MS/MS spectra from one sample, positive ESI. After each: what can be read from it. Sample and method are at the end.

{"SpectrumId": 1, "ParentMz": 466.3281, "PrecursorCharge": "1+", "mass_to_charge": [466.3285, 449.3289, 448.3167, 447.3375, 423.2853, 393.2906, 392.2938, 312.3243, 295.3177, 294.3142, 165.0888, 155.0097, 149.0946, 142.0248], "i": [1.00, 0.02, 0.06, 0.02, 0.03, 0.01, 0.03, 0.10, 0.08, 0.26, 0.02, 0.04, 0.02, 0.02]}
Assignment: Ion C23H49NO6P+, likely [M+H]+ of C23H48NO6P; structure open. (p = 0.93). Retention time: 8.6 min.
Structure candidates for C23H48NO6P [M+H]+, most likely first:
  CCCCCCCCC=CCCCCCCCCNCCOP(=O)(O)OCC(O)CO (in silico) (0.09)
  none of these (0.91)
Peak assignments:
  142.0248: C2H9NO4P+
  149.0946: C10H13O+
  155.0097: C3H8O5P+
  294.3142: C20H40N+
  312.3243: C20H42NO+
  392.2938: C20H43NO4P+ (loss of C3H6O2)
  423.2853: C21H44O6P+ (loss of C2H5N)
  448.3167: C23H47NO5P+ (loss of H2O)
  466.3285: C23H49NO6P+ (precursor)

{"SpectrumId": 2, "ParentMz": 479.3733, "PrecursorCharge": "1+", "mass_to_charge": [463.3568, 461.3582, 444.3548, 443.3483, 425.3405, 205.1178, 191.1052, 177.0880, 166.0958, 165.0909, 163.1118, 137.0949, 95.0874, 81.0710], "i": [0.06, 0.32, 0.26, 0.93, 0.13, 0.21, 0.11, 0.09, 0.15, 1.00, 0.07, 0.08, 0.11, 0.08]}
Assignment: Ion C29H51O5+, likely [M+H]+ of C29H50O5; structure open. Likely class: Prenol lipids. (p = 0.92). Retention time: 8.6 min.
Structure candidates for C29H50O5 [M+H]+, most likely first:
  Cc1c(C)c2c(c(C)c1O)CCC(C)(CCCC(C)CCCC(C)(O)CCC(O)C(C)(C)O)O2 (0.20)
  Cc1c(C)c(O)c(CCC(C)(O)CCCC(C)CCCC(C)CCCC(C)C(=O)O)c(C)c1O (in silico) (0.05)
  none of these (0.75)
Peak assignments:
  137.0949: C9H13O+
  163.1118: C11H15O+
  165.0909: C10H13O2+
  191.1052: C12H15O2+
  425.3405: C29H45O2+ (loss of 3 H2O)
  443.3483: C29H47O3+ (loss of 2 H2O)
  461.3582: C29H49O4+ (loss of H2O)

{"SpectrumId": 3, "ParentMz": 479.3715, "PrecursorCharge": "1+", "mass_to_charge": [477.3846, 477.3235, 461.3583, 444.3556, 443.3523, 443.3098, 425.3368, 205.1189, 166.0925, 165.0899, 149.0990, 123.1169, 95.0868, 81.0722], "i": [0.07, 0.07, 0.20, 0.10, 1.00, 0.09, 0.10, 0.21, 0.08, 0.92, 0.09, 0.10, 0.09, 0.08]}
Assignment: Composition C29H51O5+; not identified further. (p = 0.98). Retention time: 8.6 min.
Peak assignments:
  123.1169: C9H15+
  165.0899: C10H13O2+
  443.3523: C29H47O3+ (loss of 2 H2O)
  461.3583: C29H49O4+ (loss of H2O)

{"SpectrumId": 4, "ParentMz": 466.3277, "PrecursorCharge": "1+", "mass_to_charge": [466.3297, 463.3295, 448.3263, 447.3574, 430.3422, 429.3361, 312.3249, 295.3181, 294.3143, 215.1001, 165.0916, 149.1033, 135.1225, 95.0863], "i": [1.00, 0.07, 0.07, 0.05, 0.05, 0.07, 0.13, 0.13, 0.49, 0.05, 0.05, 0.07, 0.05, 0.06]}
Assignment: Composition C23H49NO6P+; not identified further. Likely class: Glycerophospholipids. (p = 0.98). Retention time: 8.7 min.
Peak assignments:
  95.0863: C7H11+
  165.0916: C10H13O2+
  294.3143: C20H40N+
  312.3249: C20H42NO+
  466.3297: C23H49NO6P+ (precursor)

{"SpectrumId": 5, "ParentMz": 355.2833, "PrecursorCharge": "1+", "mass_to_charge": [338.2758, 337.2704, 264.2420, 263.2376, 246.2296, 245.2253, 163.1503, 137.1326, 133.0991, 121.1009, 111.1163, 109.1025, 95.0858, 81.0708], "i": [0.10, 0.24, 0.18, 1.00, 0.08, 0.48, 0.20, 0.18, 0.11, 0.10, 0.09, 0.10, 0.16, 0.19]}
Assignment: Tentative: MG 18:2 (C21H38O4, [M+H]+). Retention time: 9.0 min.
Peak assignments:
  95.0858: C7H11+
  111.1163: C8H15+
  121.1009: C9H13+
  137.1326: C10H17+
  245.2253: C18H29+
  263.2376: C18H31O+ (loss of C3H8O3)
  337.2704: C21H37O3+ (loss of H2O)

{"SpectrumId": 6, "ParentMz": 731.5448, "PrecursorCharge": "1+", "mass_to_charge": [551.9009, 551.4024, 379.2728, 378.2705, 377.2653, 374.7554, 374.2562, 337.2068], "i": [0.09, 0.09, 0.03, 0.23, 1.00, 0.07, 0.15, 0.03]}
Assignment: Composition C42H76NaO8+; not identified further. (p = 0.99). Retention time: 9.0 min.

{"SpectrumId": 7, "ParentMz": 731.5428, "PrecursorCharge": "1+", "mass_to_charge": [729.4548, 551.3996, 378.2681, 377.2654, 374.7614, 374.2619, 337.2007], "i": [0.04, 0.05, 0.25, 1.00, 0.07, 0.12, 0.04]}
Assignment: Composition C42H76NaO8+; not identified further. (p = 0.99). Retention time: 9.0 min.
Peak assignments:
  337.2007: C19H29O5+
  374.2619: C27H34O+•

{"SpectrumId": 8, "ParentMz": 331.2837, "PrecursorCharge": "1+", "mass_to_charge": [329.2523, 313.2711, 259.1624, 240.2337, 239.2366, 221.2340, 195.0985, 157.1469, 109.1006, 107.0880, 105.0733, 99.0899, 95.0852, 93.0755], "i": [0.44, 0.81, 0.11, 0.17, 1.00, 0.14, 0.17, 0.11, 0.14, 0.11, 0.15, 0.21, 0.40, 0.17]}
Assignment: Composition C19H39O4+; not identified further. (p = 0.99). Retention time: 9.6 min.
Peak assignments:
  95.0852: C7H11+
  109.1006: C8H13+
  239.2366: C16H31O+ (loss of C3H8O3)
  313.2711: C19H37O3+ (loss of H2O)

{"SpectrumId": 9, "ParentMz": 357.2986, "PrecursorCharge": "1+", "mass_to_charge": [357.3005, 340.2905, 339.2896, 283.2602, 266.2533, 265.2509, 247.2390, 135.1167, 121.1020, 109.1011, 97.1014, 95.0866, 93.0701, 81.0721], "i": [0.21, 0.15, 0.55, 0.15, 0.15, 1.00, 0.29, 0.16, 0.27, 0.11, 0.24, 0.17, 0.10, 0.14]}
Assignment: Ion C21H41O4+, likely [M+H]+ of C21H40O4; structure open. Likely class: Glycerolipids. (p = 0.94). Retention time: 9.6 min.
Peak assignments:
  93.0701: C7H9+
  97.1014: C7H13+
  109.1011: C8H13+
  135.1167: C10H15+
  265.2509: C18H33O+ (loss of C3H8O3)
  283.2602: C18H35O2+ (loss of C3H6O2)
  339.2896: C21H39O3+ (loss of H2O)
  357.3005: C21H41O4+ (precursor)

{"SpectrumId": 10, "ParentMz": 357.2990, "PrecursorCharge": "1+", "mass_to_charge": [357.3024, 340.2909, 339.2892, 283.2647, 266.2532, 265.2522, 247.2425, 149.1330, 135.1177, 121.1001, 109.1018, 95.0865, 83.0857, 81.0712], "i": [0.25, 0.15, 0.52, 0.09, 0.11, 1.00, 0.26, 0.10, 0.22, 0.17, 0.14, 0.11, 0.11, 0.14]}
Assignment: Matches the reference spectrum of MG 18:1: C21H40O4, ion [M+H]+. Retention time: 9.6 min.
Peak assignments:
  83.0857: C6H11+
  109.1018: C8H13+
  121.1001: C9H13+
  149.1330: C11H17+
  247.2425: C18H31+
  265.2522: C18H33O+ (loss of C3H8O3)
  339.2892: C21H39O3+ (loss of H2O)
  357.3024: C21H41O4+ (precursor)

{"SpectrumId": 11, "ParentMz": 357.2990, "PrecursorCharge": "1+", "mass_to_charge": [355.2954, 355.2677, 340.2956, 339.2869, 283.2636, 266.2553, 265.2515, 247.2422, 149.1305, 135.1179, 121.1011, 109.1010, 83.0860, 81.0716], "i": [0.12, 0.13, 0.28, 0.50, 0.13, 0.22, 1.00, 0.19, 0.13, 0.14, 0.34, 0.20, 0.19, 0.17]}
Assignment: C21H40O4, [M+H]+: MG 18:1 or an isomer (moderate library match). Retention time: 9.7 min.
Peak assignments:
  83.0860: C6H11+
  109.1010: C8H13+
  121.1011: C9H13+
  247.2422: C18H31+
  265.2515: C18H33O+ (loss of C3H8O3)
  283.2636: C18H35O2+ (loss of C3H6O2)
  339.2869: C21H39O3+ (loss of H2O)

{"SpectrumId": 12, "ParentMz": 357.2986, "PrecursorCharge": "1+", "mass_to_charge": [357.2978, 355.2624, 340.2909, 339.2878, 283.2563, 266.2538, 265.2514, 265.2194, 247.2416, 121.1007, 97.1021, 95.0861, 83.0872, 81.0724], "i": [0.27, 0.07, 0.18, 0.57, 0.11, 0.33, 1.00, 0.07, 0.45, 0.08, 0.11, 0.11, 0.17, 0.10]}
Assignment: Ion C21H41O4+, likely [M+H]+ of C21H40O4; structure open. (p = 0.95). Retention time: 9.7 min.
Peak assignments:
  95.0861: C7H11+
  121.1007: C9H13+
  247.2416: C18H31+
  265.2514: C18H33O+ (loss of C3H8O3)
  339.2878: C21H39O3+ (loss of H2O)
  357.2978: C21H41O4+ (precursor)

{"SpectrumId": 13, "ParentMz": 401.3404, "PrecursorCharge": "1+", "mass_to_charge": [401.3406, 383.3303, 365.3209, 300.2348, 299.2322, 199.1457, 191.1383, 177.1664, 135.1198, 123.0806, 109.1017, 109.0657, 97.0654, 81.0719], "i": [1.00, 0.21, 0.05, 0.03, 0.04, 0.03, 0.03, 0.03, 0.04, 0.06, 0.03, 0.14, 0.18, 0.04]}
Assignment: Composition C27H45O2+; not identified further. (p = 1.00). Retention time: 9.7 min.
Structure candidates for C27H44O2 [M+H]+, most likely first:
  alfacalcidol, C=C1C(=CC=C2CCCC3(C)C2CCC3C(C)CCCC(C)C)CC(O)CC1O (0.24)
  cholesta-5,7-dien-3beta,25-diol, CC(CCCC(C)(C)O)C1CCC2C3=CC=C4CC(O)CCC4(C)C3CCC21C (0.09)
  7-alpha-hydroxy-4-cholesten-3-one, CC(C)CCCC(C)C1CCC2C3C(O)CC4=CC(=O)CCC4(C)C3CCC12C (0.07)
  3-oxocholest-4-en-26-ol, CC(CO)CCCC(C)C1CCC2C3CCC4=CC(=O)CCC4(C)C3CCC12C (0.03)
  CC(C)CC(O)CC(C)C1CCC2C3CCC4=CC(=O)CCC4(C)C3CCC12C (0.03)
  none of these (0.54)
Peak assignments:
  97.0654: C6H9O+
  109.1017: C8H13+
  123.0806: C8H11O+
  365.3209: C27H41+ (loss of 2 H2O)
  383.3303: C27H43O+ (loss of H2O)
  401.3406: C27H45O2+ (precursor)

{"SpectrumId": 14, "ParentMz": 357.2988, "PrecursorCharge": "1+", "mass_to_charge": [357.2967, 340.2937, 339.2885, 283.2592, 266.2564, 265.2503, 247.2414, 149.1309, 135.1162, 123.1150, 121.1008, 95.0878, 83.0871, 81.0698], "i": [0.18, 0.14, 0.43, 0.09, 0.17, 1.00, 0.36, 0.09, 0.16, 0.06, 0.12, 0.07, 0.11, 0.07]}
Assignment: C21H40O4, seen as [M+H]+: MG 18:1. Retention time: 9.8 min.
Peak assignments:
  81.0698: C6H9+
  121.1008: C9H13+
  135.1162: C10H15+
  149.1309: C11H17+
  247.2414: C18H31+
  265.2503: C18H33O+ (loss of C3H8O3)
  339.2885: C21H39O3+ (loss of H2O)
  357.2967: C21H41O4+ (precursor)

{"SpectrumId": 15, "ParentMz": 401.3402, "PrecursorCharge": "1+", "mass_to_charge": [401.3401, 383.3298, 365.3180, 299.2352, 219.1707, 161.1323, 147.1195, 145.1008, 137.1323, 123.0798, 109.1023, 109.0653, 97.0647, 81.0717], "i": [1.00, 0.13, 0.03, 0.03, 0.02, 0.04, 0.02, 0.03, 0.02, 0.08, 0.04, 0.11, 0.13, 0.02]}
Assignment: Composition C27H45O2+; not identified further. (p = 1.00). Retention time: 9.8 min.
Peak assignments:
  97.0647: C6H9O+
  109.0653: C7H9O+
  123.0798: C8H11O+
  137.1323: C10H17+
  145.1008: C11H13+
  161.1323: C12H17+
  299.2352: C21H31O+
  365.3180: C27H41+ (loss of 2 H2O)
  383.3298: C27H43O+ (loss of H2O)
  401.3401: C27H45O2+ (precursor)

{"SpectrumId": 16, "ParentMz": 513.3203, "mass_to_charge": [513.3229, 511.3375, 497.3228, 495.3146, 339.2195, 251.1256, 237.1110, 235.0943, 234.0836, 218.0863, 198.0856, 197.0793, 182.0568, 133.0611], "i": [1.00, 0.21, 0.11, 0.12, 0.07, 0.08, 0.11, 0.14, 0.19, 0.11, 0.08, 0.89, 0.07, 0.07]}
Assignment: Not annotated. Retention time: 10.0 min.

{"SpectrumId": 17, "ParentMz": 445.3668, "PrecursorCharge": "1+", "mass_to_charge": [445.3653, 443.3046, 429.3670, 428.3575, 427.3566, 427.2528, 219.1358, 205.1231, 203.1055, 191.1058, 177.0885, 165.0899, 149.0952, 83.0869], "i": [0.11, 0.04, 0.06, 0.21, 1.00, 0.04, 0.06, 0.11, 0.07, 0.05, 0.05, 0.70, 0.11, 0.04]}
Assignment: Composition C29H49O3+; not identified further. (p = 1.00). Retention time: 10.0 min.
Peak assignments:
  149.0952: C10H13O+
  165.0899: C10H13O2+
  191.1058: C12H15O2+
  203.1055: C13H15O2+
  205.1231: C13H17O2+
  219.1358: C14H19O2+
  427.3566: C29H47O2+ (loss of H2O)
  445.3653: C29H49O3+ (precursor)

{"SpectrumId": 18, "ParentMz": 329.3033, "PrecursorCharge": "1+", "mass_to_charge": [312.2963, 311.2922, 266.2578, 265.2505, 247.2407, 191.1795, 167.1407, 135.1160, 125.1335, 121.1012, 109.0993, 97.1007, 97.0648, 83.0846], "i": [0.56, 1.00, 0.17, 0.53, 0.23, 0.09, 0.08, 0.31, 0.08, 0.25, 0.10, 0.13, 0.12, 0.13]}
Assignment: Ion C20H41O3+, likely [M+H]+ of C20H40O3; structure open. Likely class: Fatty Acyls. (p = 0.96). Retention time: 10.3 min.
Structure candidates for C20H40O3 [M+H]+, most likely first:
  ethyl 12-hydroxyoctadecanoate, CCCCCCC(O)CCCCCCCCCCC(=O)OCC (0.09)
  ethyl 10-hydroxyoctadecanoate, CCCCCCCCC(O)CCCCCCCCC(=O)OCC (0.07)
  ethyl 9-hydroxyoctadecanoate, CCCCCCCCCC(O)CCCCCCCC(=O)OCC (0.06)
  none of these (0.78)
Peak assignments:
  83.0846: C6H11+
  97.0648: C6H9O+
  97.1007: C7H13+
  121.1012: C9H13+
  135.1160: C10H15+
  247.2407: C18H31+ (loss of C2H10O3)
  265.2505: C18H33O+ (loss of C2H8O2)
  311.2922: C20H39O2+ (loss of H2O)

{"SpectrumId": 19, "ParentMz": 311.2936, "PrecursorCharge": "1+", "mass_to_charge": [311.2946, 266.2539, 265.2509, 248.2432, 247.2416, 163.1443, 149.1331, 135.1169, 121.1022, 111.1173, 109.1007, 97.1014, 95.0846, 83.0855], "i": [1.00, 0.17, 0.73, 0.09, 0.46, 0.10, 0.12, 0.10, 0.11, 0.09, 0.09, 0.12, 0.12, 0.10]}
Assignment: Ion C20H39O2+, likely [M+H]+ of C20H38O2; structure open. (p = 0.96). Retention time: 10.3 min.
Peak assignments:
  83.0855: C6H11+
  95.0846: C7H11+
  97.1014: C7H13+
  109.1007: C8H13+
  111.1173: C8H15+
  135.1169: C10H15+
  149.1331: C11H17+
  247.2416: C18H31+ (loss of C2H8O2)
  265.2509: C18H33O+ (loss of C2H6O)
  311.2946: C20H39O2+ (precursor)

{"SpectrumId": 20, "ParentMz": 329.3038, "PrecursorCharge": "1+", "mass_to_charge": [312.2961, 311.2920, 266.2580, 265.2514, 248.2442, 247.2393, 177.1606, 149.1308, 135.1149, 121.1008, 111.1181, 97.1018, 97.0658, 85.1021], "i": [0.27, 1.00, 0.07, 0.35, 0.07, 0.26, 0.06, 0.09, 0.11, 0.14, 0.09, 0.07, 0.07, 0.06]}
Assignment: Ion C20H41O3+, likely [M+H]+ of C20H40O3; structure open. (p = 0.98). Retention time: 10.3 min.
Structure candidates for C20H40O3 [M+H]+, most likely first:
  ethyl 12-hydroxyoctadecanoate, CCCCCCC(O)CCCCCCCCCCC(=O)OCC (0.09)
  ethyl 10-hydroxyoctadecanoate, CCCCCCCCC(O)CCCCCCCCC(=O)OCC (0.07)
  ethyl 9-hydroxyoctadecanoate, CCCCCCCCCC(O)CCCCCCCC(=O)OCC (0.06)
  none of these (0.78)
Peak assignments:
  85.1021: C6H13+
  97.1018: C7H13+
  121.1008: C9H13+
  149.1308: C11H17+
  265.2514: C18H33O+ (loss of C2H8O2)
  311.2920: C20H39O2+ (loss of H2O)

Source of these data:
Species: Mus musculus
Mass spectrometer: maXis
Study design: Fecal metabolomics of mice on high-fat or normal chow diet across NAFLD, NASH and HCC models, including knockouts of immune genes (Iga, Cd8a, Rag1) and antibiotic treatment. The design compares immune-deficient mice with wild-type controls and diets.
Antibiotics: none
Method: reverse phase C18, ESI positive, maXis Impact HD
Extract: ethanol-water (9:1)
Material: feces
Time: 5 months
Genotype: Iga knockout
Health: FVB, NASH driven HCC, no IgA
Strain: FVB
Treatment: high-fat diet
Study: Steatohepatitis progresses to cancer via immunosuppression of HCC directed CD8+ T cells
